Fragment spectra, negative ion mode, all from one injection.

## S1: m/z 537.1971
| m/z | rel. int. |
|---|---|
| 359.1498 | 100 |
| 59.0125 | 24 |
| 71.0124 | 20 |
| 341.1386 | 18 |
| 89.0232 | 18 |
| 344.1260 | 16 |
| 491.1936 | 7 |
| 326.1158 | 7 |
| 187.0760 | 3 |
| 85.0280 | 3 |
The ion is C26H33O12-. Likely class: Lignan glycosides.
Fragment ions: 491.1936: C25H31O10- loss of CH2O2; 359.1498: C20H23O6- loss of C6H10O6; 344.1260: C19H20O6-•; 341.1386: C20H21O5- loss of C6H12O7

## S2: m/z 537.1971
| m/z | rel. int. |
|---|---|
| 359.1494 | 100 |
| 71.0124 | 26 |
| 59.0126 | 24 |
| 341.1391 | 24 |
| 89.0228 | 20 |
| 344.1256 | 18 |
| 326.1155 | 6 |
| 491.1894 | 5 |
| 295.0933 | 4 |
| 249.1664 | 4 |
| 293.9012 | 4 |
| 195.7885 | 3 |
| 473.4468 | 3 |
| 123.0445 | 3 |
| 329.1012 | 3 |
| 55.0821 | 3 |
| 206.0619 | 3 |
The ion is C26H33O12-. Likely class: Lignan glycosides.
Fragment ions: 359.1494: C20H23O6- loss of C6H10O6; 344.1256: C19H20O6-•; 341.1391: C20H21O5- loss of C6H12O7

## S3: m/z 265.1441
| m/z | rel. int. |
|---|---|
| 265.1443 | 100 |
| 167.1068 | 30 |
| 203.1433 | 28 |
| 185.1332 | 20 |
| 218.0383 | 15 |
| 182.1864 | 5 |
The ion is C15H21O4-.
Fragment ions: 265.1443: C15H21O4- (precursor); 203.1433: C14H19O- loss of CH2O3; 185.1332: C14H17- loss of CH4O4; 167.1068: C10H15O2- loss of C5H6O2

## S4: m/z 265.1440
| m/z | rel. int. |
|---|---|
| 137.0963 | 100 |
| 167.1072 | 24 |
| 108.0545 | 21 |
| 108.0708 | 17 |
The ion is C15H21O4-.
Fragment ions: 167.1072: C10H15O2- loss of C5H6O2; 137.0963: C9H13O- loss of C6H8O3

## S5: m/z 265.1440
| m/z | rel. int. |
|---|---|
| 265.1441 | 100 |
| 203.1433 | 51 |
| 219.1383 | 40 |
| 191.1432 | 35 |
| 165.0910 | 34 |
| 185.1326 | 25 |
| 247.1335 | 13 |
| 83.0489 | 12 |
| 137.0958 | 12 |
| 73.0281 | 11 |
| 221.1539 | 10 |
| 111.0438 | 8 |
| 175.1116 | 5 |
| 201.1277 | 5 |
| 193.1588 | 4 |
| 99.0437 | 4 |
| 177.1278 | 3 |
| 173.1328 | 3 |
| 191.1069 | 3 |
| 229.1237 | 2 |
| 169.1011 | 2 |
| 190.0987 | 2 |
The ion is C15H21O4-. Likely class: Prenol lipids.
Fragment ions: 265.1441: C15H21O4- (precursor); 247.1335: C15H19O3- loss of H2O; 229.1237: C15H17O2- loss of 2 H2O; 221.1539: C14H21O2- loss of CO2; 219.1383: C14H19O2- loss of CH2O2; 203.1433: C14H19O- loss of CH2O3; 201.1277: C14H17O- loss of CH2O2 + H2O; 191.1432: C13H19O- loss of C2H2O3; 191.1069: C12H15O2- loss of C3H6O2; 185.1326: C14H17- loss of CH4O4; 177.1278: C12H17O- loss of C3H4O3; 173.1328: C13H17- loss of C2H4O4

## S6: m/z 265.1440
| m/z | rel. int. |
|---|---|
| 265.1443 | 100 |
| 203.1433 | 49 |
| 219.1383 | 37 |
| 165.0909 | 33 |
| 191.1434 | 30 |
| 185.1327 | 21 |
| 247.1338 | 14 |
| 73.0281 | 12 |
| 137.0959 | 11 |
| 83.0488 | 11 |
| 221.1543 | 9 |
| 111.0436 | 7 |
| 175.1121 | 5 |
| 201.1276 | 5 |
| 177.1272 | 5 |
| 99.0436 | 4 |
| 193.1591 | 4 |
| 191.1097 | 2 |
The ion is C15H21O4-. Likely class: Prenol lipids.
Fragment ions: 265.1443: C15H21O4- (precursor); 247.1338: C15H19O3- loss of H2O; 221.1543: C14H21O2- loss of CO2; 219.1383: C14H19O2- loss of CH2O2; 203.1433: C14H19O- loss of CH2O3; 201.1276: C14H17O- loss of CH2O2 + H2O; 193.1591: C13H21O- loss of C2O3; 191.1434: C13H19O- loss of C2H2O3; 185.1327: C14H17- loss of CH4O4; 175.1121: C12H15O- loss of C3H6O3

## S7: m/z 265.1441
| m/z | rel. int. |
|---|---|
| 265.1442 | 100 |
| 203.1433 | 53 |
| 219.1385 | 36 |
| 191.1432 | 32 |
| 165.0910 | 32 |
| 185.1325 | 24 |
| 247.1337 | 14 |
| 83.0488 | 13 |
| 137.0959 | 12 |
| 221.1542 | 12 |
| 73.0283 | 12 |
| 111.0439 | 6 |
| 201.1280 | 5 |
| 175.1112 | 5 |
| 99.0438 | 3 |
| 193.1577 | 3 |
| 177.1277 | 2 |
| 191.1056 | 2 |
The ion is C15H21O4-. Likely class: Prenol lipids.
Fragment ions: 265.1442: C15H21O4- (precursor); 247.1337: C15H19O3- loss of H2O; 221.1542: C14H21O2- loss of CO2; 219.1385: C14H19O2- loss of CH2O2; 203.1433: C14H19O- loss of CH2O3; 201.1280: C14H17O- loss of CH2O2 + H2O; 191.1432: C13H19O- loss of C2H2O3; 177.1277: C12H17O- loss of C3H4O3

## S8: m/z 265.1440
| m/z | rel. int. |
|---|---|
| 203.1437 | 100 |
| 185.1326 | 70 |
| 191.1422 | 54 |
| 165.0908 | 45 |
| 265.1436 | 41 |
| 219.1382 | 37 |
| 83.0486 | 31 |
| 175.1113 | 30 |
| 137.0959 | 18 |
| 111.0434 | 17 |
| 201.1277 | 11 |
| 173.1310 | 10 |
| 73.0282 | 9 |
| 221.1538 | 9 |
The ion is C15H21O4-. Likely class: Prenol lipids.
Fragment ions: 265.1436: C15H21O4- (precursor); 221.1538: C14H21O2- loss of CO2; 219.1382: C14H19O2- loss of CH2O2; 203.1437: C14H19O- loss of CH2O3; 201.1277: C14H17O- loss of CH2O2 + H2O; 185.1326: C14H17- loss of CH4O4

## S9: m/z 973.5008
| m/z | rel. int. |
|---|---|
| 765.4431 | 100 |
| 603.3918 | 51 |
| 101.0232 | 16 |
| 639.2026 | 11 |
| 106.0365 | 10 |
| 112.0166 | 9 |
The ion is C48H77O20-. Likely class: Prenol lipids.
Fragment ions: 765.4431: C41H65O13-; 603.3918: C35H55O8-

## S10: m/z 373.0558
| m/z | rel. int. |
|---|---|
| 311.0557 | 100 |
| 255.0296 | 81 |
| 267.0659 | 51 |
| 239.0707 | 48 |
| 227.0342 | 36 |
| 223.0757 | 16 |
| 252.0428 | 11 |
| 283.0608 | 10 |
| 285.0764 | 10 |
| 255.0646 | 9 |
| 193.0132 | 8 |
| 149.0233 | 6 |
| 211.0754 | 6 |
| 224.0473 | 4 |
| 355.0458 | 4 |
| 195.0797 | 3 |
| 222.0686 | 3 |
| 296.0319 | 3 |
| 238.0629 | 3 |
C18H13O9-; most likely C18H14O9 as [M-H]-. No structure assigned. Likely class: Organooxygen compounds.
Fragment ions: 355.0458: C18H11O8- loss of H2O; 311.0557: C17H11O6- loss of CH2O3; 285.0764: C16H13O5- loss of C2O4; 283.0608: C16H11O5- loss of C2H2O4; 267.0659: C16H11O4- loss of C2H2O5; 252.0428: C15H8O4-•; 239.0707: C15H11O3- loss of C3H2O6; 227.0342: C13H7O4- loss of C5H6O5; 223.0757: C15H11O2- loss of C3H2O7
Ranked candidates for C18H14O9 [M-H]-: 43% Cc1cc(O)c(CO)c2c1C(=O)Oc1c(C)c3c(c(O)c1O2)C(O)OC3=O; 16% Connorstictic acid, Cc1cc(O)c(CO)c2c1C(=O)Oc1c(C)c(O)c3c(c1O2)C(O)OC3=O; 41% something else

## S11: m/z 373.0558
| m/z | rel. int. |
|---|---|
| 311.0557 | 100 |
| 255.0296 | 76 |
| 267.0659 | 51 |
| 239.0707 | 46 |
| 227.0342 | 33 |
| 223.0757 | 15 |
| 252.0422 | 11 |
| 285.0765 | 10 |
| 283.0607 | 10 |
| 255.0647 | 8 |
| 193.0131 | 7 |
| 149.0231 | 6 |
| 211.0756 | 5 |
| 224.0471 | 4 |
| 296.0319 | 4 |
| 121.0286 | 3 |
C18H13O9-; most likely C18H14O9 as [M-H]-. No structure assigned. Likely class: Organooxygen compounds.
Fragment ions: 311.0557: C17H11O6- loss of CH2O3; 285.0765: C16H13O5- loss of C2O4; 283.0607: C16H11O5- loss of C2H2O4; 267.0659: C16H11O4- loss of C2H2O5; 252.0422: C15H8O4-•; 239.0707: C15H11O3- loss of C3H2O6; 227.0342: C13H7O4- loss of C5H6O5; 223.0757: C15H11O2- loss of C3H2O7; 211.0756: C14H11O2- loss of C4H2O7
Ranked candidates for C18H14O9 [M-H]-: 43% Cc1cc(O)c(CO)c2c1C(=O)Oc1c(C)c3c(c(O)c1O2)C(O)OC3=O; 16% Connorstictic acid, Cc1cc(O)c(CO)c2c1C(=O)Oc1c(C)c(O)c3c(c1O2)C(O)OC3=O; 41% something else

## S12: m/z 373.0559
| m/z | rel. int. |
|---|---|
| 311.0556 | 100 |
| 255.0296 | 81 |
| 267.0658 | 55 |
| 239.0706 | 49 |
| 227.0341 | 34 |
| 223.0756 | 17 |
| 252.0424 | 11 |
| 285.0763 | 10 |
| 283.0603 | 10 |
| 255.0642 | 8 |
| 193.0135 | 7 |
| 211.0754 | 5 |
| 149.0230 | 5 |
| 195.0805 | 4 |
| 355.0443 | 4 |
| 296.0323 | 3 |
C18H13O9-; most likely C18H14O9 as [M-H]-. No structure assigned. Likely class: Organooxygen compounds.
Fragment ions: 311.0556: C17H11O6- loss of CH2O3; 285.0763: C16H13O5- loss of C2O4; 283.0603: C16H11O5- loss of C2H2O4; 267.0658: C16H11O4- loss of C2H2O5; 252.0424: C15H8O4-•; 239.0706: C15H11O3- loss of C3H2O6; 227.0341: C13H7O4- loss of C5H6O5; 223.0756: C15H11O2- loss of C3H2O7; 193.0135: C9H5O5- loss of C9H8O4
Ranked candidates for C18H14O9 [M-H]-: 43% Cc1cc(O)c(CO)c2c1C(=O)Oc1c(C)c3c(c(O)c1O2)C(O)OC3=O; 16% Connorstictic acid, Cc1cc(O)c(CO)c2c1C(=O)Oc1c(C)c(O)c3c(c1O2)C(O)OC3=O; 41% something else

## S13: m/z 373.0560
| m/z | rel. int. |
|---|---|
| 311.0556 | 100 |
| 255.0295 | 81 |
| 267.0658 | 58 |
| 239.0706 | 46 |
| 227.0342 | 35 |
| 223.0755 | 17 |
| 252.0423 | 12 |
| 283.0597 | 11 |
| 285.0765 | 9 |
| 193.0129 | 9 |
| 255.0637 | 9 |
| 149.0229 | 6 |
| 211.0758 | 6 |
C18H13O9-; most likely C18H14O9 as [M-H]-. No structure assigned. Likely class: Organooxygen compounds.
Fragment ions: 311.0556: C17H11O6- loss of CH2O3; 285.0765: C16H13O5- loss of C2O4; 267.0658: C16H11O4- loss of C2H2O5; 252.0423: C15H8O4-•; 239.0706: C15H11O3- loss of C3H2O6; 227.0342: C13H7O4- loss of C5H6O5; 223.0755: C15H11O2- loss of C3H2O7; 211.0758: C14H11O2- loss of C4H2O7
Ranked candidates for C18H14O9 [M-H]-: 43% Cc1cc(O)c(CO)c2c1C(=O)Oc1c(C)c3c(c(O)c1O2)C(O)OC3=O; 16% Connorstictic acid, Cc1cc(O)c(CO)c2c1C(=O)Oc1c(C)c(O)c3c(c1O2)C(O)OC3=O; 41% something else

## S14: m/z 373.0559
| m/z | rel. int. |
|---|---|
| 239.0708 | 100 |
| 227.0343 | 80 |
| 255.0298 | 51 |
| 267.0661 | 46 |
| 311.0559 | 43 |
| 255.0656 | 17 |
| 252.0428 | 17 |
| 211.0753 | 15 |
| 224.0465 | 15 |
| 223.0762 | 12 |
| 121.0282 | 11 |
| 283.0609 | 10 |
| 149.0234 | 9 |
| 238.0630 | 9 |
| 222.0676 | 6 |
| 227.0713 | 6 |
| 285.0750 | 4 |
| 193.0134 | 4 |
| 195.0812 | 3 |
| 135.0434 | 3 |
C18H13O9-; most likely C18H14O9 as [M-H]-. No structure assigned. Likely class: Organooxygen compounds.
Fragment ions: 311.0559: C17H11O6- loss of CH2O3; 283.0609: C16H11O5- loss of C2H2O4; 267.0661: C16H11O4- loss of C2H2O5; 255.0656: C15H11O4- loss of C3H2O5; 252.0428: C15H8O4-•; 239.0708: C15H11O3- loss of C3H2O6; 227.0713: C14H11O3- loss of C4H2O6; 227.0343: C13H7O4- loss of C5H6O5; 223.0762: C15H11O2- loss of C3H2O7
Ranked candidates for C18H14O9 [M-H]-: 43% Cc1cc(O)c(CO)c2c1C(=O)Oc1c(C)c3c(c(O)c1O2)C(O)OC3=O; 16% Connorstictic acid, Cc1cc(O)c(CO)c2c1C(=O)Oc1c(C)c(O)c3c(c1O2)C(O)OC3=O; 41% something else

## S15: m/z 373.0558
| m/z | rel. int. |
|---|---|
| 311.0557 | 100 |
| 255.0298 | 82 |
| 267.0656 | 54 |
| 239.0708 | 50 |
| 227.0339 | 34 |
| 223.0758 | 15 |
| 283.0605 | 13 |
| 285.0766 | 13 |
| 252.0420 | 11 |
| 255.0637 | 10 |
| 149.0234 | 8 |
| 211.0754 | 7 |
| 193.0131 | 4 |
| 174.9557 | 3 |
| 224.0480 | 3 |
C18H13O9-; most likely C18H14O9 as [M-H]-. No structure assigned. Likely class: Organooxygen compounds.
Fragment ions: 311.0557: C17H11O6- loss of CH2O3; 285.0766: C16H13O5- loss of C2O4; 283.0605: C16H11O5- loss of C2H2O4; 267.0656: C16H11O4- loss of C2H2O5; 252.0420: C15H8O4-•; 239.0708: C15H11O3- loss of C3H2O6; 223.0758: C15H11O2- loss of C3H2O7
Ranked candidates for C18H14O9 [M-H]-: 43% Cc1cc(O)c(CO)c2c1C(=O)Oc1c(C)c3c(c(O)c1O2)C(O)OC3=O; 16% Connorstictic acid, Cc1cc(O)c(CO)c2c1C(=O)Oc1c(C)c(O)c3c(c1O2)C(O)OC3=O; 41% something else

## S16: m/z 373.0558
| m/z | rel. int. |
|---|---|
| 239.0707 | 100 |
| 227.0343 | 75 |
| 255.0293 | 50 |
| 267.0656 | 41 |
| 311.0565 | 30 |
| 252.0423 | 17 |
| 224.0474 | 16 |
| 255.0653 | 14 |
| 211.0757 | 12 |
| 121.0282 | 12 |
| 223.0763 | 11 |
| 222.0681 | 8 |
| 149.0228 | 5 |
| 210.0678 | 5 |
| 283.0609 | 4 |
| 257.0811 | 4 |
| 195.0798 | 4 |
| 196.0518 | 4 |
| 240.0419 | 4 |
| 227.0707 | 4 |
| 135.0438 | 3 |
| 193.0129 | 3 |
C18H13O9-; most likely C18H14O9 as [M-H]-. No structure assigned. Likely class: Organooxygen compounds.
Fragment ions: 311.0565: C17H11O6- loss of CH2O3; 283.0609: C16H11O5- loss of C2H2O4; 267.0656: C16H11O4- loss of C2H2O5; 252.0423: C15H8O4-•; 239.0707: C15H11O3- loss of C3H2O6; 227.0343: C13H7O4- loss of C5H6O5; 224.0474: C14H8O3-•; 223.0763: C15H11O2- loss of C3H2O7; 211.0757: C14H11O2- loss of C4H2O7
Ranked candidates for C18H14O9 [M-H]-: 43% Cc1cc(O)c(CO)c2c1C(=O)Oc1c(C)c3c(c(O)c1O2)C(O)OC3=O; 16% Connorstictic acid, Cc1cc(O)c(CO)c2c1C(=O)Oc1c(C)c(O)c3c(c1O2)C(O)OC3=O; 41% something else

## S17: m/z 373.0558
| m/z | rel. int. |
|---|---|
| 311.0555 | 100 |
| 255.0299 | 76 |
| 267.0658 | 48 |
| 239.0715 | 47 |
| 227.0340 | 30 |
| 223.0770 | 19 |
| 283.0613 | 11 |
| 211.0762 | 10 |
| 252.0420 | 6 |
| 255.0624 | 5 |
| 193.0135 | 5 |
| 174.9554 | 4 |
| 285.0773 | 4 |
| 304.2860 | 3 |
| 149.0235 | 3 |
C18H13O9-; most likely C18H14O9 as [M-H]-. No structure assigned. Likely class: Organooxygen compounds.
Fragment ions: 311.0555: C17H11O6- loss of CH2O3; 283.0613: C16H11O5- loss of C2H2O4; 267.0658: C16H11O4- loss of C2H2O5; 239.0715: C15H11O3- loss of C3H2O6; 227.0340: C13H7O4- loss of C5H6O5; 223.0770: C15H11O2- loss of C3H2O7; 211.0762: C14H11O2- loss of C4H2O7; 193.0135: C9H5O5- loss of C9H8O4
Ranked candidates for C18H14O9 [M-H]-: 43% Cc1cc(O)c(CO)c2c1C(=O)Oc1c(C)c3c(c(O)c1O2)C(O)OC3=O; 16% Connorstictic acid, Cc1cc(O)c(CO)c2c1C(=O)Oc1c(C)c(O)c3c(c1O2)C(O)OC3=O; 41% something else

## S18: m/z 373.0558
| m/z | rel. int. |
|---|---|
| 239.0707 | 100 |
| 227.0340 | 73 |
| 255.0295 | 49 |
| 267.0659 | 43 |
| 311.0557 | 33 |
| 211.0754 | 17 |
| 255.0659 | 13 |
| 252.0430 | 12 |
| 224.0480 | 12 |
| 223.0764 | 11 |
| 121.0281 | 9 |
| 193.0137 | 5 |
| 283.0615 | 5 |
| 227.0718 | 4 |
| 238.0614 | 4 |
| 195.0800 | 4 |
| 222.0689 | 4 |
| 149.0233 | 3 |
C18H13O9-; most likely C18H14O9 as [M-H]-. No structure assigned. Likely class: Organooxygen compounds.
Fragment ions: 311.0557: C17H11O6- loss of CH2O3; 283.0615: C16H11O5- loss of C2H2O4; 267.0659: C16H11O4- loss of C2H2O5; 255.0659: C15H11O4- loss of C3H2O5; 252.0430: C15H8O4-•; 239.0707: C15H11O3- loss of C3H2O6; 227.0718: C14H11O3- loss of C4H2O6; 227.0340: C13H7O4- loss of C5H6O5; 224.0480: C14H8O3-•; 223.0764: C15H11O2- loss of C3H2O7; 193.0137: C9H5O5- loss of C9H8O4
Ranked candidates for C18H14O9 [M-H]-: 43% Cc1cc(O)c(CO)c2c1C(=O)Oc1c(C)c3c(c(O)c1O2)C(O)OC3=O; 16% Connorstictic acid, Cc1cc(O)c(CO)c2c1C(=O)Oc1c(C)c(O)c3c(c1O2)C(O)OC3=O; 41% something else

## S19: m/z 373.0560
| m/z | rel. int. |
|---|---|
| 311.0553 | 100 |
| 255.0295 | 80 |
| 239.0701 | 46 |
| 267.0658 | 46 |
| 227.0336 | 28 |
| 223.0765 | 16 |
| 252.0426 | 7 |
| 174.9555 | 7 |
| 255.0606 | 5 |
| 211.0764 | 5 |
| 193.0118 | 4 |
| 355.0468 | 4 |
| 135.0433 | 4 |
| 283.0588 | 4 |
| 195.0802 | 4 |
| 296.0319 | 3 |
C18H13O9-; most likely C18H14O9 as [M-H]-. No structure assigned. Likely class: Organooxygen compounds.
Fragment ions: 355.0468: C18H11O8- loss of H2O; 311.0553: C17H11O6- loss of CH2O3; 267.0658: C16H11O4- loss of C2H2O5; 223.0765: C15H11O2- loss of C3H2O7; 211.0764: C14H11O2- loss of C4H2O7
Ranked candidates for C18H14O9 [M-H]-: 43% Cc1cc(O)c(CO)c2c1C(=O)Oc1c(C)c3c(c(O)c1O2)C(O)OC3=O; 16% Connorstictic acid, Cc1cc(O)c(CO)c2c1C(=O)Oc1c(C)c(O)c3c(c1O2)C(O)OC3=O; 41% something else

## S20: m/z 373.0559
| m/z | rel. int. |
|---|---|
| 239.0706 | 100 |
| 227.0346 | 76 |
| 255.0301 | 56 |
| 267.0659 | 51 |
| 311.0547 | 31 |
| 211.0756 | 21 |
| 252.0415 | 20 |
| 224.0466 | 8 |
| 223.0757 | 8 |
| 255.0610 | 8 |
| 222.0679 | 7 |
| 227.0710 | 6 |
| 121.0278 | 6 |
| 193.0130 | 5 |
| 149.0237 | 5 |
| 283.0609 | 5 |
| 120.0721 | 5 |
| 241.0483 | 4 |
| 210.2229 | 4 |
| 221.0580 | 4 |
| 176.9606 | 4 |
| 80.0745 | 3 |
C18H13O9-; most likely C18H14O9 as [M-H]-. No structure assigned. Likely class: Organooxygen compounds.
Fragment ions: 283.0609: C16H11O5- loss of C2H2O4; 267.0659: C16H11O4- loss of C2H2O5; 239.0706: C15H11O3- loss of C3H2O6; 227.0710: C14H11O3- loss of C4H2O6; 227.0346: C13H7O4- loss of C5H6O5; 223.0757: C15H11O2- loss of C3H2O7; 211.0756: C14H11O2- loss of C4H2O7; 149.0237: C8H5O3-
Ranked candidates for C18H14O9 [M-H]-: 43% Cc1cc(O)c(CO)c2c1C(=O)Oc1c(C)c3c(c(O)c1O2)C(O)OC3=O; 16% Connorstictic acid, Cc1cc(O)c(CO)c2c1C(=O)Oc1c(C)c(O)c3c(c1O2)C(O)OC3=O; 41% something else

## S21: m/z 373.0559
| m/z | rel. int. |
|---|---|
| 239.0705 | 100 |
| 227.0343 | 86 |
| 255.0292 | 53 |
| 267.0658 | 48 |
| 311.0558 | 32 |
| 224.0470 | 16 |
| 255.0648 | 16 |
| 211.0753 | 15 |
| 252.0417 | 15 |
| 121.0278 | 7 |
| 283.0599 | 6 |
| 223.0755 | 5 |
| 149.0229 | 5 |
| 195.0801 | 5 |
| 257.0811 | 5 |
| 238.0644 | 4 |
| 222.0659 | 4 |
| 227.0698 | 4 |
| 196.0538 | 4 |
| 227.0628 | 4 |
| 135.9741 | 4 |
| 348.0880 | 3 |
C18H13O9-; most likely C18H14O9 as [M-H]-. No structure assigned. Likely class: Organooxygen compounds.
Fragment ions: 311.0558: C17H11O6- loss of CH2O3; 267.0658: C16H11O4- loss of C2H2O5; 257.0811: C15H13O4- loss of C3O5; 239.0705: C15H11O3- loss of C3H2O6; 227.0343: C13H7O4- loss of C5H6O5; 224.0470: C14H8O3-•; 223.0755: C15H11O2- loss of C3H2O7
Ranked candidates for C18H14O9 [M-H]-: 43% Cc1cc(O)c(CO)c2c1C(=O)Oc1c(C)c3c(c(O)c1O2)C(O)OC3=O; 16% Connorstictic acid, Cc1cc(O)c(CO)c2c1C(=O)Oc1c(C)c(O)c3c(c1O2)C(O)OC3=O; 41% something else

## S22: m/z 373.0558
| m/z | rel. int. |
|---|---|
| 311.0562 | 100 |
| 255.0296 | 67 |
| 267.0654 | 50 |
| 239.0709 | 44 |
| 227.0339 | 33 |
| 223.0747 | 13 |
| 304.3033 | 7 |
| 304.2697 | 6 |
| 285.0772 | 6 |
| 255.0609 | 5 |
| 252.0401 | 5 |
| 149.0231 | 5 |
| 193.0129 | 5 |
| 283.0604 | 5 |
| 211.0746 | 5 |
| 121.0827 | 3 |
C18H13O9-; most likely C18H14O9 as [M-H]-. No structure assigned. Likely class: Organooxygen compounds.
Fragment ions: 311.0562: C17H11O6- loss of CH2O3; 285.0772: C16H13O5- loss of C2O4; 283.0604: C16H11O5- loss of C2H2O4; 267.0654: C16H11O4- loss of C2H2O5; 239.0709: C15H11O3- loss of C3H2O6
Ranked candidates for C18H14O9 [M-H]-: 43% Cc1cc(O)c(CO)c2c1C(=O)Oc1c(C)c3c(c(O)c1O2)C(O)OC3=O; 16% Connorstictic acid, Cc1cc(O)c(CO)c2c1C(=O)Oc1c(C)c(O)c3c(c1O2)C(O)OC3=O; 41% something else

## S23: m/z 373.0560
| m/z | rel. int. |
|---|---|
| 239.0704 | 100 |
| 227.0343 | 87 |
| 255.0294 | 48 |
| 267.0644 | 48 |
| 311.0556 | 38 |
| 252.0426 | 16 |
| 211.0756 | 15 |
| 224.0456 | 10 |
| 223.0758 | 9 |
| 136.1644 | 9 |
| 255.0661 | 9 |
C18H13O9-; most likely C18H14O9 as [M-H]-. No structure assigned. Likely class: Organooxygen compounds.
Fragment ions: 311.0556: C17H11O6- loss of CH2O3; 255.0661: C15H11O4- loss of C3H2O5; 252.0426: C15H8O4-•; 239.0704: C15H11O3- loss of C3H2O6; 227.0343: C13H7O4- loss of C5H6O5; 223.0758: C15H11O2- loss of C3H2O7; 211.0756: C14H11O2- loss of C4H2O7
Ranked candidates for C18H14O9 [M-H]-: 43% Cc1cc(O)c(CO)c2c1C(=O)Oc1c(C)c3c(c(O)c1O2)C(O)OC3=O; 16% Connorstictic acid, Cc1cc(O)c(CO)c2c1C(=O)Oc1c(C)c(O)c3c(c1O2)C(O)OC3=O; 41% something else

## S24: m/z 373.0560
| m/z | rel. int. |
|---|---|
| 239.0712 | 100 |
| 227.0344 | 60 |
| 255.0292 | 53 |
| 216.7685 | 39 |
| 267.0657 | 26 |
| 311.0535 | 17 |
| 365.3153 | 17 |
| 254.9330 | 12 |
C18H13O9-; most likely C18H14O9 as [M-H]-. No structure assigned. Likely class: Organooxygen compounds.
Fragment ions: 267.0657: C16H11O4- loss of C2H2O5; 239.0712: C15H11O3- loss of C3H2O6; 227.0344: C13H7O4- loss of C5H6O5
Ranked candidates for C18H14O9 [M-H]-: 43% Cc1cc(O)c(CO)c2c1C(=O)Oc1c(C)c3c(c(O)c1O2)C(O)OC3=O; 16% Connorstictic acid, Cc1cc(O)c(CO)c2c1C(=O)Oc1c(C)c(O)c3c(c1O2)C(O)OC3=O; 41% something else
